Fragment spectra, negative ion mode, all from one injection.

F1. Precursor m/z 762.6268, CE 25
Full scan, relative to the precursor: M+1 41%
strong (>30%): 112.9850 [C2H2NaO4-]
medium (5-30%): 561.4308 531.1010 255.2339 [C16H31O2-] 253.2176 [C16H29O2-] 156.1704 141.0337 139.9984 103.8637 86.8636
Interpretation: Composition C44H85NNaO7-; not identified further. Another ion of the same compound would help confirm this. Confidence 0.94. It comes off at 15.0 min.

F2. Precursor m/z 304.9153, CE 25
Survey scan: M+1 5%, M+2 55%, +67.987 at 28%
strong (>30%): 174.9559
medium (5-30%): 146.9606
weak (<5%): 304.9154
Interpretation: Unassigned. It comes off at 15.0 min.

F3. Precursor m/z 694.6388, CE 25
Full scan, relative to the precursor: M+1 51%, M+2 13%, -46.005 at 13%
strong (>30%): 648.6330 [C42H82NO3-]
medium (5-30%): 618.6216 [C41H80NO2-] 392.3915 [C26H50NO-] 366.3768 263.2399 237.2226 [C16H29O-]
weak (<5%): 408.3874 367.3588 349.3510
Interpretation: Composition C43H84NO5-; not identified further. Confidence 1.00. It comes off at 15.0 min.

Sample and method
Organism or sample type: Homo sapiens
MS platform: ABI Sciex 6600 TripleTOF
Strain: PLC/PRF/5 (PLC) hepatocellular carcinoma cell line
Material: Cultured cells
Genotype: circLARP2 knockout
Sample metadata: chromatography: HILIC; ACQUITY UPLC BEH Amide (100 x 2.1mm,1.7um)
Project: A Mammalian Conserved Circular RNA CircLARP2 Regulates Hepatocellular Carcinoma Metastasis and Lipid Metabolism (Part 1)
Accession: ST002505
